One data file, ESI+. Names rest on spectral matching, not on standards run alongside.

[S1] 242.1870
50-100%: 225.1606 [C12H21N2O2+ loss of NH3] 242.1870 [precursor]. 10-50%: 84.0810 [C5H10N+] 86.0960 [C5H12N+] 141.1017 [C7H13N2O+] 197.1649 [C11H21N2O+ loss of CH3NO] 226.1622. 0-10%: 84.0456 85.0400 [C3H5N2O+] 95.0491 110.0706 [C5H8N3+] 112.0759 [C6H10NO+] 113.0346 [C4H5N2O2+] 113.1072 [C6H13N2+] 120.0827 129.1022 132.1007 [C6H14NO2+] 152.1444 153.0490 169.0981 170.1062 180.1356 197.1255 198.1656.
C12H24N3O2+; most likely C12H23N3O2 as [M+H]+. No structure assigned. Estimated probability 0.73. Elutes at 35 s.
Ranked candidates for C12H23N3O2 [M+H]+: 3-(4-aminobutyl)-6-(2-methylpropyl)piperazine-2,5-dione, CC(C)CC1NC(=O)C(CCCCN)NC1=O: 0.40; 3-(4-aminobutyl)-6-[(2S)-butan-2-yl]piperazine-2,5-dione, CCC(C)C1NC(=O)C(CCCCN)NC1=O (in silico): 0.10; none of these: 0.50

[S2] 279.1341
50-100%: 116.0703 [C5H10NO2+ (piece *N1CCCC1C(=O)O)] 136.0754 [C8H10NO+ tyrosine immonium]. 10-50%: 279.1342 [precursor]. 0-10%: 91.0539 [C7H7+ benzyl/tropylium] 114.0547 [C5H8NO2+ (piece *N1CCCC1C(=O)O)] 117.0735 119.0487 [C8H7O+] 137.0785 147.0441 [C9H7O2+] 262.1077 [C14H16NO4+ loss of NH3].
Putatively tyrosyl-proline (C14H18N2O4, [M+H]+): NC(Cc1ccc(O)cc1)C(=O)N1CCCC1C(=O)O. Elutes at 37 s.

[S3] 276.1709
50-100%: 116.0703 [C5H10NO2+] 136.0754 [C8H10NO+]. 10-50%: 91.0535 [C7H7+] 119.0488 [C8H7O+]. 0-10%: 114.0546 120.0799 147.0445 259.1430 [C15H19N2O2+ loss of NH3] 262.1065 276.1713 [precursor].
C15H22N3O2+; most likely C15H21N3O2 as [M+H]+. No structure assigned. Class: Carboxylic acids and derivatives. Estimated probability 0.71. Elutes at 37 s.
Ranked candidates for C15H21N3O2 [M+H]+: 3-(4-aminobutyl)-6-benzylpiperazine-2,5-dione, NCCCCC1NC(=O)C(Cc2ccccc2)NC1=O: 0.22; CC(C)C1(C)N=C(C(N)Cc2ccc(O)cc2)NC1=O: 0.06; none of these: 0.72

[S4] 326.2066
50-100%: 213.1227 [C10H17N2O3+]. 10-50%: 86.0958 [C5H12N+] 116.0695 [C5H10NO2+] 183.1500 [C10H19N2O+] 186.1227 [C8H16N3O2+] 211.1448 [C11H19N2O2+] 214.1237 326.2051 [precursor]. 0-10%: 98.0610 [C5H8NO+] 126.0565 127.0858 136.0745 141.1004 184.1469 195.1121 [C10H15N2O2+] 212.1450.
C16H28N3O4+; most likely C16H27N3O4 as [M+H]+. No structure assigned. Estimated probability 0.97. Elutes at 38 s.
Ranked candidates for C16H27N3O4 [M+H]+: Ile-Pro-Pro, CCC(C)C(N)C(=O)N1CCCC1C(=O)N1CCCC1C(=O)O: 0.47; Leu-Pro-Pro, CC(C)CC(N)C(=O)N1CCCC1C(=O)N1CCCC1C(=O)O: 0.32; none of these: 0.21

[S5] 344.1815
50-100%: 110.0704 [C5H8N3+] 199.1069 [C9H15N2O3+] 227.1018 [C10H15N2O4+] 344.1809 [precursor]. 10-50%: 84.0801 [C5H10N+] 116.0705 [C5H10NO2+] 120.0812 [C8H10N+] 129.1010 [C6H13N2O+] 130.0861 [C6H12NO2+] 183.1102 228.1108 [C13H14N3O+] 229.1192 [C10H17N2O4+] 244.1655 [C11H22N3O3+] 247.1261 288.1509 326.1715 [C15H24N3O5+ loss of H2O]. 0-10%: 84.0447 [C4H6NO+] 86.0951 [C5H12N+] 113.1098 118.0839 136.0718 [C3H10N3O3+] 147.1135 [C6H15N2O2+] 171.0702 195.0735 196.0583 200.1104 211.1000 215.1383 [C10H19N2O3+] 217.1331 [C13H17N2O+] 227.1369 [C11H19N2O3+] 230.1163 [C14H16NO2+] 240.1208 [C12H18NO4+] 245.1127 [C10H17N2O5+ loss of C5H9NO] 320.1490 323.1798 341.1839.
C15H26N3O6+; most likely C15H25N3O6 as [M+H]+. No structure assigned. Estimated probability 0.91. Elutes at 39 s.

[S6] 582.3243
50-100%: 582.3242 [precursor]. 10-50%: 129.1016 [C6H13N2O+] 215.1389 [C10H19N2O3+]. 0-10%: 84.0441 [C4H6NO+] 84.0804 [C5H10N+] 116.0704 [C5H10NO2+] 129.0660 [C5H9N2O2+] 130.1056 136.0744 169.1326 195.0778 195.1121 216.1415 222.1207 239.1512 240.0985 240.1349 254.1519 279.1307 343.2368 [C21H31N2O2+] 351.1636 368.1944 [C16H26N5O5+] 369.1945 [C13H29N4O8+] 465.2437 564.3104.
C26H44N7O8+; most likely C26H43N7O8 as [M+H]+. No structure assigned. Estimated probability 0.99. Elutes at 40 s.

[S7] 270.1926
50-100%: 270.1923 [precursor]. 10-50%: 98.0598 [C5H8NO+] 183.1494 [C10H19N2O+ loss of C2H5N3O] 211.1440 [C11H19N2O2+ loss of CH5N3]. 0-10%: 84.0800 86.0969 [C5H12N+] 110.0657 113.1053 116.0712 120.0806 [C8H10N+] 138.1266 [C9H16N+] 141.1011 [C7H13N2O+] 147.1122 166.1224 [C10H16NO+] 184.1470 212.1461 253.1316 253.1652 [C12H21N4O2+ loss of NH3].
C12H24N5O2+; most likely C12H23N5O2 as [M+H]+. No structure assigned. Estimated probability 0.96. Elutes at 41 s.
Ranked candidates for C12H23N5O2 [M+H]+: cyclo(L-Leu-Arg), CC(C)CC1NC(=O)C(CCCNC(=N)N)NC1=O: 0.44; CCC(C)C1NC(=O)C(CCCNC(=N)N)NC1=O (in silico): 0.07; none of these: 0.49

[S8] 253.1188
50-100%: 120.0809 [C8H10N+] 166.0864 [C9H12NO2+ loss of C3H5NO2]. 10-50%: 110.0704 121.0820 167.0889 207.1121 [C11H15N2O2+ loss of CH2O2] 235.1088 [C12H15N2O3+ loss of H2O] 253.1167 [precursor]. 0-10%: 84.0803 [C5H10N+] 86.0963 [C5H12N+] 95.0561 98.0589 103.0543 107.0531 111.0729 116.0713 125.0694 129.1004 131.0480 [C9H7O+] 148.1077 149.0648 156.0788 158.0928 162.0897 [C10H12NO+ loss of C2H5NO3] 164.1089 168.9620 175.1233 179.1313 195.1150 201.1284 207.1395 208.1172 211.1037 223.1511 242.1855 251.1518.
Formula C12H16N2O4, ion [M+H]+. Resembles Ser-phe (NC(CO)C(=O)NC(Cc1ccccc1)C(=O)O) but not peak for peak; possibly an isomer. Elutes at 42 s.

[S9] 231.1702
50-100%: 86.0960 [C5H12N+]. 10-50%: 87.0992 116.0698 [C5H10NO2+] 117.0728 132.1017 [C6H14NO2+ loss of C5H9NO] 185.1645 [C10H21N2O+ loss of CH2O2] 231.1699 [precursor]. 0-10%: 110.0711 118.0850 [C5H12NO2+] 120.0816.
The ion is C11H23N2O3+. Estimated probability 1.00. Elutes at 44 s.

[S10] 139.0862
50-100%: 139.0862 [precursor]. 10-50%: 109.0753 [C6H9N2+ loss of CH2O] 121.0757 [C7H9N2+ loss of H2O]. 0-10%: 80.0507 94.0631 96.0686 108.0685 110.0840 120.0692 122.0791.
C7H11N2O+; most likely C7H10N2O as [M+H]+. No structure assigned. Estimated probability 0.93. Elutes at 44 s.
Ranked candidates for C7H10N2O [M+H]+: 2-(3-methylpyrazin-2-yl)ethanol, Cc1nccnc1CCO: 0.30; 2-(6-methylpyrazin-2-yl)ethanol, Cc1cncc(CCO)n1: 0.21; 2-(5-methylpyrazin-2-yl)ethanol, Cc1cnc(CCO)cn1: 0.05; 3-(2-methyl-1H-imidazol-5-yl)prop-2-en-1-ol, Cc1ncc(C=CCO)[nH]1: 0.03; none of these: 0.41

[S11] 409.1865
50-100%: 188.0702 [C11H10NO2+] 205.0968 [C11H13N2O2+]. 10-50%: 146.0598 [C9H8NO+] 189.0739. 0-10%: 117.0574 118.0646 [C8H8N+] 132.0795 [C9H10N+] 143.0719 144.0801 [C10H10N+] 147.0625 159.0907 [C10H11N2+] 170.0595 206.0999.
The ion is C22H25N4O4+. Estimated probability 0.99. Elutes at 49 s.

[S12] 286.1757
50-100%: 127.0859 [C6H11N2O+] 155.0810 [C7H11N2O2+] 229.1553 [C11H21N2O3+ loss of C2H3NO]. 10-50%: 116.0698 [C5H10NO2+] 230.1586 286.1768 [precursor]. 0-10%: 84.0808 84.9590 86.0959 [C5H12N+] 98.0957 110.0523 128.0687 128.0974 129.1004 130.0487 132.1057 143.1203 156.0840 165.1160 171.1157 173.0917 [C7H13N2O3+] 183.1520 223.1474 240.1667 241.1757 244.1514 261.0609 268.1196 268.1586 269.1453 270.1580.
C13H24N3O4+; most likely C13H23N3O4 as [M+H]+. No structure assigned. Estimated probability 0.97. Elutes at 50 s.
Ranked candidates for C13H23N3O4 [M+H]+: Gly-Pro-Ile, CCC(C)C(NC(=O)C1CCCN1C(=O)CN)C(=O)O: 0.20; Gly-Pro-Leu, CC(C)CC(NC(=O)C1CCCN1C(=O)CN)C(=O)O: 0.17; none of these: 0.63

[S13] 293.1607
50-100%: 219.1606 [C12H19N4+ loss of C2H2O3] 247.1555 [C13H19N4O+ loss of CH2O2] 293.1601 [precursor]. 10-50%: 83.0587 86.0952 [C5H12N+] 95.0591 [C5H7N2+] 124.0843 134.0711 [C7H8N3+] 136.0888 [C9H12O+•] 137.1075 [C8H13N2+] 139.1216 [C8H15N2+] 221.1754 [C12H21N4+ loss of C2O3] 265.1660 [C13H21N4O2+ loss of CO] 275.1523. 0-10%: 84.0437 [C4H6NO+] 100.1103 107.0577 109.0636 [C7H9O+] 110.0667 111.0943 112.0868 [C5H10N3+] 120.0550 [C6H6N3+] 120.0804 [C8H10N+] 123.0534 126.1167 146.0655 149.0801 163.0951 163.1269 166.0912 176.1042 202.1304 204.1463 220.1621 248.1549 266.1696.
The ion is C14H21N4O3+. Estimated probability 0.99. Elutes at 50 s.
Ranked candidates for C14H20N4O3 [M+H]+: CC(C)CC1NC=CN(C(Cc2cnc[nH]2)C(=O)O)C1=O (in silico): 0.10; none of these: 0.90

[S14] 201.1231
50-100%: 155.0813 [C7H11N2O2+ loss of C2H6O] 201.1233 [precursor]. 10-50%: 86.0960 [C5H12N+] 114.0906 [C6H12NO+ loss of C3H5NO2] 127.0891 173.1273 [C8H17N2O2+ loss of CO]. 0-10%: 82.0246 84.0443 [C4H6NO+] 84.0836 95.0616 99.0554 [C4H7N2O+] 107.0606 110.0710 111.0548 113.0340 119.0683 120.0818 127.0513 128.1084 129.9801 130.0660 132.0782 141.0998 142.1053 156.0994 156.1154 158.9603 165.0954 171.1127 [C8H15N2O2+ loss of CH2O] 172.0726 175.1213 183.1087.
C9H17N2O3+; most likely C9H16N2O3 as [M+H]+. No structure assigned. Estimated probability 0.95. Elutes at 55 s.
Ranked candidates for C9H16N2O3 [M+H]+: CC(C)CC1N=C(O)C(CO)N=C1O: 0.32; Cyclo-(Ile-Ser), CCC(C)C1NC(=O)C(CO)NC1=O: 0.15; 1,3-diethyl-6-(hydroxymethyl)piperazine-2,5-dione, CCC1NC(=O)C(CO)N(CC)C1=O: 0.06; none of these: 0.47

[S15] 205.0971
50-100%: 188.0704 [C11H10NO2+ loss of NH3]. 10-50%: 118.0655 [C8H8N+ loss of C3H5NO2] 146.0597 [C9H8NO+ loss of C2H5NO]. 0-10%: 117.0585 130.0659 [C9H8N+ loss of C2H5NO2] 132.0808 [C9H10N+ loss of C2H3NO2] 142.0643 [C10H8N+ loss of CH5NO2] 143.0721 144.0802 [C10H10N+ loss of CH3NO2] 147.0651 155.0806 156.0833 159.0909 [C10H11N2+ loss of CH2O2] 170.0612 189.0739 205.0954 [precursor].
[M+H]+, C11H12N2O2, NC(Cc1c[nH]c2ccccc12)C(=O)O, Tryptophan [level 2] The spectrum does not separate it from O=C(O)CNCc1c[nH]c2ccccc12. Elutes at 55 s.

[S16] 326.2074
50-100%: 136.0612 [C4H10NO4+] 213.1239 [C10H17N2O3+]. 10-50%: 85.0281 [C4H5O2+] 141.0538 [C7H9O3+] 183.1501 [C10H19N2O+] 189.0768 211.1445 [C11H19N2O2+]. 0-10%: 86.0973 [C5H12N+] 97.0262 98.0578 116.0683 119.0335 126.0557 [C6H8NO2+] 129.1055 137.0626 144.0796 [C10H10N+] 190.0786 214.1282 324.1288 326.2077 [precursor].
C16H28N3O4+; most likely C16H27N3O4 as [M+H]+. No structure assigned. Class: Polypeptides. Estimated probability 0.98. Elutes at 62 s.
Ranked candidates for C16H27N3O4 [M+H]+: Ile-Pro-Pro, CCC(C)C(N)C(=O)N1CCCC1C(=O)N1CCCC1C(=O)O: 0.18; Leu-Pro-Pro, CC(C)CC(N)C(=O)N1CCCC1C(=O)N1CCCC1C(=O)O: 0.16; none of these: 0.66

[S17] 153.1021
50-100%: 153.1019 [precursor]. 10-50%: 123.0923 [C7H11N2+ loss of CH2O] 135.0915 [C8H11N2+ loss of H2O]. 0-10%: 85.0778 95.0554 99.9999 107.0590 [C6H7N2+ loss of C2H6O] 109.0756 [C6H9N2+ loss of C2H4O] 110.0358 110.0790 111.8533 117.9381 120.0679 121.0711 122.0843 [C7H10N2+•] 124.0984 125.1118 133.0785 136.0687 136.0846 136.0994 [C8H12N2+•] 137.0937.
C8H13N2O+; most likely C8H12N2O as [M+H]+. No structure assigned. Estimated probability 0.94. Elutes at 65 s.
Ranked candidates for C8H12N2O [M+H]+: 2-(3,6-dimethylpyrazin-2-yl)ethanol, Cc1cnc(C)c(CCO)n1: 0.30; 2-(5,6-dimethylpyrazin-2-yl)ethanol, Cc1ncc(CCO)nc1C: 0.07; Cc1cnc(CCO)c(C)n1 (in silico): 0.06; none of these: 0.57

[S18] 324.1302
50-100%: 136.0613. 10-50%: 85.0278 [C4H5O2+] 120.0801 [C8H10N+] 141.0536 [C7H9O3+] 189.0758 213.1234 [C10H17N2O3+] 219.1494 223.1073 [C11H15N2O3+]. 0-10%: 86.0962 119.0351 121.0837 137.0643 183.1501 211.1442 220.1522 224.1111 247.1421 324.1312 [precursor].
C13H18N5O5+; most likely C13H17N5O5 as [M+H]+. No structure assigned. Estimated probability 0.94. Elutes at 66 s.
Ranked candidates for C13H17N5O5 [M+H]+: CCC(=O)OC1C(O)C(CO)OC1n1cnc2c(N)ncnc21: 0.17; CCOC1OC2C(CO)OC(n3cnc4c(N)ncnc43)C2O1: 0.12; none of these: 0.71

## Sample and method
Source given for the study: Homo sapiens
Mass spectrometer: maXis
Sample metadata: extract: SPE, 100% methanol elution; medium: tryptic soy broth; strain: Bacteroides fragilis 3 1 12; method: C18 reverse phase, positive ESI, maXis Impact HD; setting: anaerobic; material: culture supernatant
Project: HMP cultures full set
Keywords: bacteria, cultures, gut
